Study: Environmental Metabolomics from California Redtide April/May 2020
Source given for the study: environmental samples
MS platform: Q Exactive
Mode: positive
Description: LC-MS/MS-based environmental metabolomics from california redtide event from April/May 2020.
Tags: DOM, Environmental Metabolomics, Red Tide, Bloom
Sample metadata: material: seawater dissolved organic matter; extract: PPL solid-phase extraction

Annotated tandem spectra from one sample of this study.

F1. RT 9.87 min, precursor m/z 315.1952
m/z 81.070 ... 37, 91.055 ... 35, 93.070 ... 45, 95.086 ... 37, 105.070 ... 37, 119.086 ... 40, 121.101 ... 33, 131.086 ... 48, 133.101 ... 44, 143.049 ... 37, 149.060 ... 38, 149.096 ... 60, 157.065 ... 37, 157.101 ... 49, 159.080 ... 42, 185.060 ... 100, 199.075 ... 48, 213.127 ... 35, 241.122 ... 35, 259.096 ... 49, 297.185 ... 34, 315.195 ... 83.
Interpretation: The ion is C20H27O3+. Confidence 0.99.
Fragment ions: 81.070 = C6H9+; 91.055 = C7H7+; 93.070 = C7H9+; 95.086 = C7H11+; 105.070 = C8H9+; 119.086 = C9H11+ (C11H16O3 lost); 131.086 = C10H11+ (C10H16O3 lost); 143.049 = C10H7O+ (C10H20O2 lost); 149.060 = C9H9O2+ (C11H18O lost); 149.096 = C10H13O+ (C10H14O2 lost); 157.065 = C11H9O+ (C9H18O2 lost); 157.101 = C12H13+ (C8H14O3 lost); 159.080 = C11H11O+ (C9H16O2 lost); 185.060 = C12H9O2+ (C8H18O lost); 199.075 = C13H11O2+ (C7H16O lost); 213.127 = C15H17O+ (C5H10O2 lost); 241.122 = C16H17O2+ (C4H10O lost); 297.185 = C20H25O2+ (H2O lost); 315.195 = C20H27O3+ precursor

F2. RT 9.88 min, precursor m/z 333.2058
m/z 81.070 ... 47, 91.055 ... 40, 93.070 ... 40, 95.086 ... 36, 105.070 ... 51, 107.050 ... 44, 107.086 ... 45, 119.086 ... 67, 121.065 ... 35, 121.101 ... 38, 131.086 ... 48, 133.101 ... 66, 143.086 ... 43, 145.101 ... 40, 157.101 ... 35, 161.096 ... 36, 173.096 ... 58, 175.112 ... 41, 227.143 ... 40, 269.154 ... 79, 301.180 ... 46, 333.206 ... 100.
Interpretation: The ion is C20H29O4+. Confidence 1.00.
Fragment ions: 81.070 = C6H9+; 91.055 = C7H7+; 93.070 = C7H9+; 95.086 = C7H11+; 105.070 = C8H9+; 107.050 = C7H7O+; 107.086 = C8H11+; 119.086 = C9H11+; 121.065 = C8H9O+; 131.086 = C10H11+; 143.086 = C11H11+ (C9H18O4 lost); 145.101 = C11H13+ (C9H16O4 lost); 157.101 = C12H13+ (C8H16O4 lost); 161.096 = C11H13O+ (C9H16O3 lost); 173.096 = C12H13O+ (C8H16O3 lost); 175.112 = C12H15O+ (C8H14O3 lost); 227.143 = C16H19O+ (C4H10O3 lost); 269.154 = C18H21O2+ (C2H8O2 lost); 301.180 = C19H25O3+ (CH4O lost); 333.206 = C20H29O4+ precursor

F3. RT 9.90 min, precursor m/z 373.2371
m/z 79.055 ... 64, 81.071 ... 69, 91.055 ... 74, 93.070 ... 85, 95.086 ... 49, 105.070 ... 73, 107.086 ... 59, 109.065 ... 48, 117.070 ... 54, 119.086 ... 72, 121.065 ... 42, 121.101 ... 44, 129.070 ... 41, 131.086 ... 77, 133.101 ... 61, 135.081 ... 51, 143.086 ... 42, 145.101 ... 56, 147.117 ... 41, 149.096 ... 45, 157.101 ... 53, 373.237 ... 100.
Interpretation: Formula C23H32O4, ion [M+H]+. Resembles Prorenoate (C1C2C3=CC(=O)CCC3(C)C3CCC4(C)C(CCC4(O)CCC(=O)O)C3C12) but not peak for peak; possibly an isomer. Compound class: Lipids and lipid-like molecules > Steroids and steroid derivatives.
Fragment ions: 79.055 = C6H7+; 81.071 = C6H9+; 91.055 = C7H7+; 93.070 = C7H9+; 95.086 = C7H11+; 105.070 = C8H9+; 107.086 = C8H11+; 109.065 = C7H9O+; 117.070 = C9H9+; 119.086 = C9H11+; 121.065 = C8H9O+; 129.070 = C10H9+; 131.086 = C10H11+; 135.081 = C9H11O+; 143.086 = C11H11+; 145.101 = C11H13+; 147.117 = C11H15+; 149.096 = C10H13O+; 157.101 = C12H13+; 373.237 = C23H33O4+ precursor

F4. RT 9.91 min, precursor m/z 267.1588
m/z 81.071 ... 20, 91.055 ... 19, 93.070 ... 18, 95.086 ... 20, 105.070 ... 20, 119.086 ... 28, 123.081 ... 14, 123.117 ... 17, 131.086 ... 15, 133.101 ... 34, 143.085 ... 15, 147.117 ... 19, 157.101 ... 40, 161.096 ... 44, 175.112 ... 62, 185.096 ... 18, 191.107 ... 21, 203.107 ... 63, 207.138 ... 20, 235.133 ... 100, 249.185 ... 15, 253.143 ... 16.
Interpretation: The ion is C15H23O4+. Confidence 1.00.
Fragment ions: 81.071 = C6H9+ (C9H14O4 lost); 91.055 = C7H7+ (C8H16O4 lost); 93.070 = C7H9+ (C8H14O4 lost); 95.086 = C7H11+ (C8H12O4 lost); 105.070 = C8H9+ (C7H14O4 lost); 119.086 = C9H11+ (C6H12O4 lost); 123.081 = C8H11O+ (C7H12O3 lost); 123.117 = C9H15+ (C6H8O4 lost); 131.086 = C10H11+ (C5H12O4 lost); 143.085 = C11H11+ (C4H12O4 lost); 147.117 = C11H15+ (C4H8O4 lost); 157.101 = C12H13+ (C3H10O4 lost); 161.096 = C11H13O+ (C4H10O3 lost); 175.112 = C12H15O+ (C3H8O3 lost); 185.096 = C13H13O+ (C2H10O3 lost); 191.107 = C12H15O2+ (C3H8O2 lost); 203.107 = C13H15O2+ (C2H8O2 lost); 207.138 = C13H19O2+ (C2H4O2 lost); 235.133 = C14H19O3+ (CH4O lost); 253.143 = C14H21O4+ (CH2 lost)

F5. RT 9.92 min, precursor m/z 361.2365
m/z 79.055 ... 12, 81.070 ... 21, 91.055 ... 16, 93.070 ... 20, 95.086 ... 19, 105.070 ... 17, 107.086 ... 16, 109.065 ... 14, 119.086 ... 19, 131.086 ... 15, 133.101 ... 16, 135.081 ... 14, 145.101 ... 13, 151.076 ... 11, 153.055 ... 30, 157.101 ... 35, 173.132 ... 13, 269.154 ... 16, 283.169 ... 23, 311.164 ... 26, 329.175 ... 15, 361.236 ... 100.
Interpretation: The ion is C22H33O4+. Confidence 1.00.
Fragment ions: 79.055 = C6H7+; 81.070 = C6H9+; 91.055 = C7H7+; 93.070 = C7H9+; 95.086 = C7H11+; 105.070 = C8H9+; 107.086 = C8H11+; 109.065 = C7H9O+; 119.086 = C9H11+; 131.086 = C10H11+; 135.081 = C9H11O+; 145.101 = C11H13+; 151.076 = C9H11O2+; 153.055 = C8H9O3+; 157.101 = C12H13+; 173.132 = C13H17+ (C9H16O4 lost); 283.169 = C19H23O2+ (C3H10O2 lost); 361.236 = C22H33O4+ precursor
Structure candidates, most likely first: Iloprost, CC#CCC(C)C(O)C=CC1C(O)CC2CC(=CCCCC(=O)O)CC21 as [M+H]+ 0.16; O=C(O)CCCC(O)C(O)C=CC=CC=CC=CC1(O)CCCCCCC1 as [M+H-H2O]+ 0.03; none of these 0.81

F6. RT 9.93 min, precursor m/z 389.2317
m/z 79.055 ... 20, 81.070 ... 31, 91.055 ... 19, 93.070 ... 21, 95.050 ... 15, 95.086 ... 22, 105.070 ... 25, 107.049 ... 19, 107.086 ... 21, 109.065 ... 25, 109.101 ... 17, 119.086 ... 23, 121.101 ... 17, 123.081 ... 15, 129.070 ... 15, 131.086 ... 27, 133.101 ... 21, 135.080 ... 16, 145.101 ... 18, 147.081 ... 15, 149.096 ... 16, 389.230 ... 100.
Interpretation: Level 3: related to the [M+H]+ ion of Canrenoic acid, CC12CCC(=O)C=C1C=CC1C2CCC2(C)C1CCC2(O)CCC(=O)O, with +CH2O (+30.0106 Da). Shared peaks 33, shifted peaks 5. That gives C23H32O5 ([M+H]+). The formula is firmer than the structure.
Fragment ions: 79.055 = C6H7+; 81.070 = C6H9+; 91.055 = C7H7+; 93.070 = C7H9+; 95.050 = C6H7O+; 95.086 = C7H11+; 105.070 = C8H9+; 107.049 = C7H7O+; 107.086 = C8H11+; 109.065 = C7H9O+; 119.086 = C9H11+; 123.081 = C8H11O+; 129.070 = C10H9+; 131.086 = C10H11+; 135.080 = C9H11O+; 145.101 = C11H13+; 147.081 = C10H11O+; 149.096 = C10H13O+; 389.230 = C23H33O5+ precursor

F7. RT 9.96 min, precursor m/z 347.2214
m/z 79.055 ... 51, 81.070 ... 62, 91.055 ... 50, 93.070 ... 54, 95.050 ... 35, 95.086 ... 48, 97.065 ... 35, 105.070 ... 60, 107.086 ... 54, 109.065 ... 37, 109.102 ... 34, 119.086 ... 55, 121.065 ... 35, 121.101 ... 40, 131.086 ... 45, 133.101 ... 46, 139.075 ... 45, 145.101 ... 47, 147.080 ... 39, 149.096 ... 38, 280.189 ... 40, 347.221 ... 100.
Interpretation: C21H31O4+; most likely C21H30O4 as [M+H]+. No structure assigned. Confidence 0.84.
Fragment ions: 79.055 = C6H7+; 81.070 = C6H9+; 91.055 = C7H7+; 93.070 = C7H9+; 95.050 = C6H7O+; 95.086 = C7H11+; 97.065 = C6H9O+; 105.070 = C8H9+; 107.086 = C8H11+; 109.065 = C7H9O+; 109.102 = C8H13+; 119.086 = C9H11+; 121.065 = C8H9O+; 131.086 = C10H11+; 139.075 = C8H11O2+; 145.101 = C11H13+; 147.080 = C10H11O+; 149.096 = C10H13O+ (C11H18O3 lost); 347.221 = C21H31O4+ precursor

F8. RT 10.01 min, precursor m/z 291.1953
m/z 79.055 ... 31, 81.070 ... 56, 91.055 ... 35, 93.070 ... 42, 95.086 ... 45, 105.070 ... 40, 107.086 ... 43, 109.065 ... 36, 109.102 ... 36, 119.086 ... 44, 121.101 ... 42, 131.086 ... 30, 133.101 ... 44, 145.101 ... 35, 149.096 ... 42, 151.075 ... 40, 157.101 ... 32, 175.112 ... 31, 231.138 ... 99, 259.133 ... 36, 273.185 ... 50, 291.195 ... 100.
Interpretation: The ion is C18H27O3+. Confidence 1.00.
Fragment ions: 79.055 = C6H7+; 81.070 = C6H9+; 91.055 = C7H7+; 93.070 = C7H9+ (C11H18O3 lost); 95.086 = C7H11+ (C11H16O3 lost); 105.070 = C8H9+ (C10H18O3 lost); 107.086 = C8H11+ (C10H16O3 lost); 109.065 = C7H9O+ (C11H18O2 lost); 109.102 = C8H13+ (C10H14O3 lost); 119.086 = C9H11+ (C9H16O3 lost); 131.086 = C10H11+ (C8H16O3 lost); 145.101 = C11H13+ (C7H14O3 lost); 149.096 = C10H13O+ (C8H14O2 lost); 151.075 = C9H11O2+ (C9H16O lost); 157.101 = C12H13+ (C6H14O3 lost); 175.112 = C12H15O+ (C6H12O2 lost); 231.138 = C15H19O2+ (C3H8O lost); 273.185 = C18H25O2+ (H2O lost); 291.195 = C18H27O3+ precursor

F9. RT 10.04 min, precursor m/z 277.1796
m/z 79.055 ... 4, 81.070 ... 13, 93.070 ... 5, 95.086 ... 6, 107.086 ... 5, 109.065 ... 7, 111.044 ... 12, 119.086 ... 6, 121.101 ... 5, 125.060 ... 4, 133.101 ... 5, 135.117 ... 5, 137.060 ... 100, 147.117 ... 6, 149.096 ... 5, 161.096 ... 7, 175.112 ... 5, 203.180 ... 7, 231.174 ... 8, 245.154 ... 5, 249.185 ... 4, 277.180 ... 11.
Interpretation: The ion is C17H25O3+. Confidence 1.00.
Fragment ions: 79.055 = C6H7+ (C11H18O3 lost); 81.070 = C6H9+ (C11H16O3 lost); 93.070 = C7H9+ (C10H16O3 lost); 95.086 = C7H11+ (C10H14O3 lost); 107.086 = C8H11+ (C9H14O3 lost); 109.065 = C7H9O+ (C10H16O2 lost); 111.044 = C6H7O2+ (C11H18O lost); 119.086 = C9H11+ (C8H14O3 lost); 135.117 = C10H15+ (C7H10O3 lost); 137.060 = C8H9O2+ (C9H16O lost); 147.117 = C11H15+ (C6H10O3 lost); 149.096 = C10H13O+ (C7H12O2 lost); 161.096 = C11H13O+ (C6H12O2 lost); 175.112 = C12H15O+ (C5H10O2 lost); 203.180 = C15H23+ (C2H2O3 lost); 231.174 = C16H23O+ (CH2O2 lost); 245.154 = C16H21O2+ (CH4O lost); 277.180 = C17H25O3+ precursor

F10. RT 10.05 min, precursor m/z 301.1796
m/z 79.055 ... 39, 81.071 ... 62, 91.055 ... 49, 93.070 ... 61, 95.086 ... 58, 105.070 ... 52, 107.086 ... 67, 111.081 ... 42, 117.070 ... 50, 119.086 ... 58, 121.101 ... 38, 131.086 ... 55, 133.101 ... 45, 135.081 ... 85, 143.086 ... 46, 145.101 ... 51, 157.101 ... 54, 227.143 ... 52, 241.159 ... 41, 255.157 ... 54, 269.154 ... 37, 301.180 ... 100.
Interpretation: The ion is C19H25O3+. Confidence 1.00.
Fragment ions: 79.055 = C6H7+; 81.071 = C6H9+; 91.055 = C7H7+; 93.070 = C7H9+; 95.086 = C7H11+; 105.070 = C8H9+ (C11H16O3 lost); 107.086 = C8H11+ (C11H14O3 lost); 111.081 = C7H11O+ (C12H14O2 lost); 117.070 = C9H9+ (C10H16O3 lost); 119.086 = C9H11+ (C10H14O3 lost); 131.086 = C10H11+ (C9H14O3 lost); 135.081 = C9H11O+ (C10H14O2 lost); 143.086 = C11H11+ (C8H14O3 lost); 145.101 = C11H13+ (C8H12O3 lost); 157.101 = C12H13+ (C7H12O3 lost); 227.143 = C16H19O+ (C3H6O2 lost); 241.159 = C17H21O+ (C2H4O2 lost); 269.154 = C18H21O2+ (CH4O lost); 301.180 = C19H25O3+ precursor

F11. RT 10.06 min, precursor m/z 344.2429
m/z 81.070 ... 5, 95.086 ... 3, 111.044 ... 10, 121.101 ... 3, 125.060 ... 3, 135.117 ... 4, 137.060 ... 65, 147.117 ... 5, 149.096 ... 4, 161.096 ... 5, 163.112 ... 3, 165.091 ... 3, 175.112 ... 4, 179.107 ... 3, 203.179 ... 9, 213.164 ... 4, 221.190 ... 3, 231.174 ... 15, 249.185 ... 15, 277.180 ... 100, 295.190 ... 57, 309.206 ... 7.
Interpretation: The ion is C18H34NO5+. Confidence 1.00.
Fragment ions: 81.070 = C6H9+; 111.044 = C6H7O2+; 137.060 = C8H9O2+; 147.117 = C11H15+ (C7H19NO5 lost); 161.096 = C11H13O+ (C7H21NO4 lost); 203.179 = C15H23+ (C3H11NO5 lost); 231.174 = C16H23O+ (C2H11NO4 lost); 249.185 = C16H25O2+ (C2H9NO3 lost); 277.180 = C17H25O3+ (CH9NO2 lost); 295.190 = C17H27O4+ (CH7NO lost); 309.206 = C18H29O4+ (H2O + NH3 lost)

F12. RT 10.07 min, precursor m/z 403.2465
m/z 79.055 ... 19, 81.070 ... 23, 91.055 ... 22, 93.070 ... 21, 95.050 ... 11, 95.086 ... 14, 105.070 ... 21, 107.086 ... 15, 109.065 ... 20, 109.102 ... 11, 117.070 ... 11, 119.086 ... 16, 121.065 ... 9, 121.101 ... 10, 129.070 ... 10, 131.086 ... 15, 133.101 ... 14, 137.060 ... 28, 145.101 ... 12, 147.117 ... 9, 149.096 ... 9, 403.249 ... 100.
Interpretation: Best formula C24H34O5 as [M+H]+; not identified further.
Fragment ions: 79.055 = C6H7+; 81.070 = C6H9+; 91.055 = C7H7+; 93.070 = C7H9+; 95.050 = C6H7O+; 95.086 = C7H11+; 105.070 = C8H9+; 107.086 = C8H11+; 109.065 = C7H9O+; 109.102 = C8H13+; 117.070 = C9H9+; 119.086 = C9H11+; 121.065 = C8H9O+; 129.070 = C10H9+; 131.086 = C10H11+; 137.060 = C8H9O2+; 145.101 = C11H13+; 147.117 = C11H15+; 149.096 = C10H13O+; 403.249 = C24H35O5+ precursor

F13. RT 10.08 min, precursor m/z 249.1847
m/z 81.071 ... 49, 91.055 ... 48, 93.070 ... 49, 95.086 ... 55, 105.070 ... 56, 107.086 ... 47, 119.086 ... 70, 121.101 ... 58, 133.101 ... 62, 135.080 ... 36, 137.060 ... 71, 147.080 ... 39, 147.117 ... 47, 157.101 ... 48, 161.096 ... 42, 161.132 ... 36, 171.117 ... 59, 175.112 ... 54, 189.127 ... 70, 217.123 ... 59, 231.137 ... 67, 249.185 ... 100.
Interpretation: The ion is C16H25O2+. Confidence 1.00.
Fragment ions: 81.071 = C6H9+ (C10H16O2 lost); 91.055 = C7H7+ (C9H18O2 lost); 93.070 = C7H9+ (C9H16O2 lost); 95.086 = C7H11+ (C9H14O2 lost); 105.070 = C8H9+ (C8H16O2 lost); 107.086 = C8H11+ (C8H14O2 lost); 119.086 = C9H11+ (C7H14O2 lost); 135.080 = C9H11O+ (C7H14O lost); 137.060 = C8H9O2+ (C8H16 lost); 147.080 = C10H11O+ (C6H14O lost); 147.117 = C11H15+ (C5H10O2 lost); 161.096 = C11H13O+ (C5H12O lost); 161.132 = C12H17+ (C4H8O2 lost); 171.117 = C13H15+ (C3H10O2 lost); 175.112 = C12H15O+ (C4H10O lost); 189.127 = C13H17O+ (C3H8O lost); 249.185 = C16H25O2+ precursor

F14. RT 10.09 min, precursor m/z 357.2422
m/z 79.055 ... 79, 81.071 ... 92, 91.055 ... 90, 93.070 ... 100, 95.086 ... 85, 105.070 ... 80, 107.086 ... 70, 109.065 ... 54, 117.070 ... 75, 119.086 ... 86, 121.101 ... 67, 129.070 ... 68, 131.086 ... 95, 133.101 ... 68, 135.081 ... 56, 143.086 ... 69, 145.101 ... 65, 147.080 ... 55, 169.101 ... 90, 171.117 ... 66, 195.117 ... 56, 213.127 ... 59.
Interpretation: No annotation.

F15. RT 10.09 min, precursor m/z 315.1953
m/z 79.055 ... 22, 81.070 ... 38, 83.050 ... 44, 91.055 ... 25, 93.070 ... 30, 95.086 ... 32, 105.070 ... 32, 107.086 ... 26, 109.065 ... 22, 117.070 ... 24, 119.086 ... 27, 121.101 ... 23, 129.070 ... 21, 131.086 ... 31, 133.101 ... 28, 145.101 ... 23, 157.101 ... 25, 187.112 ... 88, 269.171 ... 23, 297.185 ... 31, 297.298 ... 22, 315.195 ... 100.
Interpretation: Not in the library, but it fragments like norethindrone (C#CC1(O)CCC2C3CC=C4CC(=O)CCC4C3CCC21C) offset by +15.9949 = +O. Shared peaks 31, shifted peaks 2. Formula C20H26O3, [M+H]+. The link is tentative.
Fragment ions: 79.055 = C6H7+; 81.070 = C6H9+; 83.050 = C5H7O+; 91.055 = C7H7+; 93.070 = C7H9+; 95.086 = C7H11+; 105.070 = C8H9+; 107.086 = C8H11+; 109.065 = C7H9O+; 117.070 = C9H9+ (C11H18O3 lost); 119.086 = C9H11+ (C11H16O3 lost); 129.070 = C10H9+ (C10H18O3 lost); 131.086 = C10H11+ (C10H16O3 lost); 145.101 = C11H13+ (C9H14O3 lost); 157.101 = C12H13+ (C8H14O3 lost); 187.112 = C13H15O+ (C7H12O2 lost); 315.195 = C20H27O3+ precursor

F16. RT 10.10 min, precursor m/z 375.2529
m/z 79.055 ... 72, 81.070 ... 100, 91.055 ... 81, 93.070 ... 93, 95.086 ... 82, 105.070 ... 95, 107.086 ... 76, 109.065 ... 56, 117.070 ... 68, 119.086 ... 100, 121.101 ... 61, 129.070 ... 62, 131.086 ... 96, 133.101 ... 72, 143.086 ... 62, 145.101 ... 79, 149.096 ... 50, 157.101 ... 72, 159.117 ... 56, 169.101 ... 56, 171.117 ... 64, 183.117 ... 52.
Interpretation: C23H35O4+; most likely C23H34O4 as [M+H]+. No structure assigned. Confidence 0.94.
Fragment ions: 79.055 = C6H7+; 81.070 = C6H9+; 91.055 = C7H7+; 93.070 = C7H9+; 95.086 = C7H11+; 105.070 = C8H9+; 107.086 = C8H11+; 109.065 = C7H9O+; 117.070 = C9H9+; 119.086 = C9H11+; 129.070 = C10H9+; 131.086 = C10H11+; 143.086 = C11H11+; 145.101 = C11H13+; 149.096 = C10H13O+; 157.101 = C12H13+; 159.117 = C12H15+; 169.101 = C13H13+; 171.117 = C13H15+; 183.117 = C14H15+ (C9H20O4 lost)

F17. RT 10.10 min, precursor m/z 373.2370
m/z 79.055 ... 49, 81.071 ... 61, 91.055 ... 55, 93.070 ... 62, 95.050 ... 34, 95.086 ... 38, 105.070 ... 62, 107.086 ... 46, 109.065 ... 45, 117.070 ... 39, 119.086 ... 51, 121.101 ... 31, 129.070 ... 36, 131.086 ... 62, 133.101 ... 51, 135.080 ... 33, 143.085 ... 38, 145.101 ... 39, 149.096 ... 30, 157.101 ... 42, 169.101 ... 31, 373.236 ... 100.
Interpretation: Level 3: C23H32O4 | [M+H]+ | Prorenoate or isomer | CC12CCC(=O)C=C1C1CC1C1C2CCC2(C)C1CCC2(O)CCC(=O)O.
Fragment ions: 79.055 = C6H7+; 81.071 = C6H9+; 91.055 = C7H7+; 93.070 = C7H9+; 95.086 = C7H11+; 105.070 = C8H9+; 107.086 = C8H11+; 109.065 = C7H9O+; 117.070 = C9H9+; 119.086 = C9H11+; 129.070 = C10H9+; 131.086 = C10H11+; 135.080 = C9H11O+; 143.085 = C11H11+; 145.101 = C11H13+; 149.096 = C10H13O+; 157.101 = C12H13+; 169.101 = C13H13+; 373.236 = C23H33O4+ precursor

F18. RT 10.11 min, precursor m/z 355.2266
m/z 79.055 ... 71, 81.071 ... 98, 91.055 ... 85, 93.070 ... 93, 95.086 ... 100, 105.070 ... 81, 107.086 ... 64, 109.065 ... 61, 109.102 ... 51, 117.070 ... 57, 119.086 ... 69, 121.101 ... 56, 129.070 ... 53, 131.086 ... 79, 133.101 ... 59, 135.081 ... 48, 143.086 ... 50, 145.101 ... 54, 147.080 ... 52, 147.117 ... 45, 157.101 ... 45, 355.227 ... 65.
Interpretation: The ion is C23H31O3+. Confidence 1.00.
Fragment ions: 79.055 = C6H7+; 81.071 = C6H9+; 91.055 = C7H7+; 93.070 = C7H9+; 95.086 = C7H11+; 105.070 = C8H9+; 107.086 = C8H11+; 109.065 = C7H9O+; 109.102 = C8H13+; 117.070 = C9H9+; 119.086 = C9H11+; 129.070 = C10H9+; 131.086 = C10H11+; 135.081 = C9H11O+; 143.086 = C11H11+; 145.101 = C11H13+; 147.080 = C10H11O+; 147.117 = C11H15+; 157.101 = C12H13+ (C11H18O3 lost); 355.227 = C23H31O3+ precursor

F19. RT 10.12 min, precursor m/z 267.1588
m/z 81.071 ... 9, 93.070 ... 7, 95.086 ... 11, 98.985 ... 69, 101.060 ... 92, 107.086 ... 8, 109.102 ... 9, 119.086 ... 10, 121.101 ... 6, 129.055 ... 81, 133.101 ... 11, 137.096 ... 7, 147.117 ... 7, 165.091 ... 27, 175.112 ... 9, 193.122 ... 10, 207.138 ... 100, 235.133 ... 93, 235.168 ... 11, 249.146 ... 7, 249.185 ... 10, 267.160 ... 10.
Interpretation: C15H23O4+; most likely C15H22O4 as [M+H]+. No structure assigned. Confidence 0.90.
Fragment ions: 81.071 = C6H9+ (C9H14O4 lost); 93.070 = C7H9+ (C8H14O4 lost); 95.086 = C7H11+ (C8H12O4 lost); 101.060 = C5H9O2+ (C10H14O2 lost); 107.086 = C8H11+ (C7H12O4 lost); 109.102 = C8H13+ (C7H10O4 lost); 119.086 = C9H11+ (C6H12O4 lost); 129.055 = C6H9O3+ (C9H14O lost); 137.096 = C9H13O+ (C6H10O3 lost); 147.117 = C11H15+ (C4H8O4 lost); 165.091 = C10H13O2+ (C5H10O2 lost); 175.112 = C12H15O+ (C3H8O3 lost); 193.122 = C12H17O2+ (C3H6O2 lost); 207.138 = C13H19O2+ (C2H4O2 lost); 235.133 = C14H19O3+ (CH4O lost); 267.160 = C15H23O4+ precursor

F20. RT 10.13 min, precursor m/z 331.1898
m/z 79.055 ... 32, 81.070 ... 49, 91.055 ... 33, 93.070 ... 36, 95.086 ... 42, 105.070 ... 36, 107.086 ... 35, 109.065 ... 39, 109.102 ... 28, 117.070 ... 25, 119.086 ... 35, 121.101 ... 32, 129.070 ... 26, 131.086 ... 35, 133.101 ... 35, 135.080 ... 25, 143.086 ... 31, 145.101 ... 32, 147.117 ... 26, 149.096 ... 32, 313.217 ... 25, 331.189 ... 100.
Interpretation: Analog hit: 4-Androsten-11beta-ol-3,17-dione | CC12CC(O)C3C(CCC4=CC(=O)CCC43C)C1CCC2=O | [M+H]+ | delta +27.9949 | +CO. (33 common, 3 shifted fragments) So [M+H]+ of C20H26O4. The scaffold is a hypothesis.
Fragment ions: 79.055 = C6H7+; 81.070 = C6H9+; 91.055 = C7H7+; 93.070 = C7H9+; 95.086 = C7H11+; 105.070 = C8H9+; 107.086 = C8H11+; 109.065 = C7H9O+; 109.102 = C8H13+; 117.070 = C9H9+; 119.086 = C9H11+; 129.070 = C10H9+; 131.086 = C10H11+; 135.080 = C9H11O+ (C11H16O3 lost); 143.086 = C11H11+ (C9H16O4 lost); 145.101 = C11H13+ (C9H14O4 lost); 147.117 = C11H15+ (C9H12O4 lost); 149.096 = C10H13O+ (C10H14O3 lost); 331.189 = C20H27O4+ precursor

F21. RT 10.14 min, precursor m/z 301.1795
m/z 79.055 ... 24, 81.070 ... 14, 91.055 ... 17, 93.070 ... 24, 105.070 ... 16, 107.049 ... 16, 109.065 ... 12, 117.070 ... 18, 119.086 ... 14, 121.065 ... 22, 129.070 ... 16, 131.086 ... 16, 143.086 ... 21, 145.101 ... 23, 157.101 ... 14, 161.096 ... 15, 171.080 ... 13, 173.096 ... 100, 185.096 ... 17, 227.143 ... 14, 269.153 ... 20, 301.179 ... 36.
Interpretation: The ion is C19H25O3+. Confidence 1.00.
Fragment ions: 79.055 = C6H7+; 81.070 = C6H9+; 91.055 = C7H7+; 93.070 = C7H9+; 105.070 = C8H9+ (C11H16O3 lost); 107.049 = C7H7O+ (C12H18O2 lost); 109.065 = C7H9O+ (C12H16O2 lost); 117.070 = C9H9+ (C10H16O3 lost); 119.086 = C9H11+ (C10H14O3 lost); 121.065 = C8H9O+ (C11H16O2 lost); 129.070 = C10H9+ (C9H16O3 lost); 131.086 = C10H11+ (C9H14O3 lost); 143.086 = C11H11+ (C8H14O3 lost); 145.101 = C11H13+ (C8H12O3 lost); 157.101 = C12H13+ (C7H12O3 lost); 161.096 = C11H13O+ (C8H12O2 lost); 171.080 = C12H11O+ (C7H14O2 lost); 173.096 = C12H13O+ (C7H12O2 lost); 185.096 = C13H13O+ (C6H12O2 lost); 227.143 = C16H19O+ (C3H6O2 lost); 269.153 = C18H21O2+ (CH4O lost); 301.179 = C19H25O3+ precursor

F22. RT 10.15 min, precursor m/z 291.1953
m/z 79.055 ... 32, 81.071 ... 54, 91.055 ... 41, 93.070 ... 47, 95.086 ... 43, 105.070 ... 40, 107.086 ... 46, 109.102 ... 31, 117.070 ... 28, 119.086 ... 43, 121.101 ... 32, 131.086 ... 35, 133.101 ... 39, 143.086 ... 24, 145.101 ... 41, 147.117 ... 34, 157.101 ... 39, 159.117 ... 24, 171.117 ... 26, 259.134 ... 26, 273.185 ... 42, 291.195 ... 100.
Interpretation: The ion is C18H27O3+. Confidence 1.00.
Fragment ions: 79.055 = C6H7+; 81.071 = C6H9+; 91.055 = C7H7+; 93.070 = C7H9+ (C11H18O3 lost); 95.086 = C7H11+ (C11H16O3 lost); 105.070 = C8H9+ (C10H18O3 lost); 107.086 = C8H11+ (C10H16O3 lost); 109.102 = C8H13+ (C10H14O3 lost); 117.070 = C9H9+ (C9H18O3 lost); 119.086 = C9H11+ (C9H16O3 lost); 131.086 = C10H11+ (C8H16O3 lost); 143.086 = C11H11+ (C7H16O3 lost); 145.101 = C11H13+ (C7H14O3 lost); 147.117 = C11H15+ (C7H12O3 lost); 157.101 = C12H13+ (C6H14O3 lost); 159.117 = C12H15+ (C6H12O3 lost); 171.117 = C13H15+ (C5H12O3 lost); 273.185 = C18H25O2+ (H2O lost); 291.195 = C18H27O3+ precursor

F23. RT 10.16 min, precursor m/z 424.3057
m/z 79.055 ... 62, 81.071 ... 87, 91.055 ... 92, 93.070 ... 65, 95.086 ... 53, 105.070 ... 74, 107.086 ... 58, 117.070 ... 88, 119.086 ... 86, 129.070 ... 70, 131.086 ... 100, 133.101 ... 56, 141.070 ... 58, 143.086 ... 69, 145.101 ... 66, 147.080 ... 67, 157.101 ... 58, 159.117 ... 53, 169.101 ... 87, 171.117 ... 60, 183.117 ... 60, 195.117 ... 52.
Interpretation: C24H42NO5+; most likely C24H38O5 as [M+NH4]+. No structure assigned. Confidence 0.95.
Fragment ions: 79.055 = C6H7+; 81.071 = C6H9+; 91.055 = C7H7+; 93.070 = C7H9+; 95.086 = C7H11+; 105.070 = C8H9+; 107.086 = C8H11+; 117.070 = C9H9+; 119.086 = C9H11+; 129.070 = C10H9+; 131.086 = C10H11+; 141.070 = C11H9+; 143.086 = C11H11+; 145.101 = C11H13+; 147.080 = C10H11O+; 157.101 = C12H13+; 159.117 = C12H15+; 169.101 = C13H13+; 171.117 = C13H15+; 183.117 = C14H15+; 195.117 = C15H15+

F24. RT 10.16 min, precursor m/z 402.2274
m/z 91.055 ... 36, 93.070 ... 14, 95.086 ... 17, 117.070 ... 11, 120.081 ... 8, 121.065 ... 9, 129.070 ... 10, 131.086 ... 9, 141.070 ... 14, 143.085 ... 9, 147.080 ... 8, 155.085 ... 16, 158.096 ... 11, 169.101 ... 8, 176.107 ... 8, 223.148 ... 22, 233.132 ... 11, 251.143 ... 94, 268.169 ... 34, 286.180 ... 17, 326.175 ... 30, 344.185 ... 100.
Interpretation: The ion is C23H32NO5+. Confidence 0.95.
Fragment ions: 91.055 = C7H7+; 93.070 = C7H9+; 95.086 = C7H11+; 117.070 = C9H9+; 120.081 = C8H10N+; 121.065 = C8H9O+; 129.070 = C10H9+; 131.086 = C10H11+; 141.070 = C11H9+; 143.085 = C11H11+; 147.080 = C10H11O+; 155.085 = C12H11+; 158.096 = C11H12N+; 169.101 = C13H13+; 176.107 = C11H14NO+; 223.148 = C17H19+ (C6H13NO5 lost); 251.143 = C18H19O+ (C5H13NO4 lost); 268.169 = C18H22NO+ (C5H10O4 lost); 286.180 = C18H24NO2+ (C5H8O3 lost); 326.175 = C20H24NO3+ (C3H8O2 lost); 344.185 = C20H26NO4+ (C3H6O lost)

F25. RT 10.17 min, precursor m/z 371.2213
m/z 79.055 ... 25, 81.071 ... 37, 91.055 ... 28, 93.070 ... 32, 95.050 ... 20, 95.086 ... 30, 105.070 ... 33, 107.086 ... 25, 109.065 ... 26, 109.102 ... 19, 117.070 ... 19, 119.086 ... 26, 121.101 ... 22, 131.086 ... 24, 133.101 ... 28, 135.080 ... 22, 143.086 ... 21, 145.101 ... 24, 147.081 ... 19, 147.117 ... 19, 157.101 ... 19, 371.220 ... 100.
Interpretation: The ion is C23H31O4+. Confidence 0.99.
Fragment ions: 79.055 = C6H7+; 81.071 = C6H9+; 91.055 = C7H7+; 93.070 = C7H9+; 95.050 = C6H7O+; 95.086 = C7H11+; 105.070 = C8H9+; 107.086 = C8H11+; 109.065 = C7H9O+; 109.102 = C8H13+; 117.070 = C9H9+; 119.086 = C9H11+; 131.086 = C10H11+; 135.080 = C9H11O+; 143.086 = C11H11+; 145.101 = C11H13+; 147.081 = C10H11O+; 147.117 = C11H15+; 157.101 = C12H13+; 371.220 = C23H31O4+ precursor
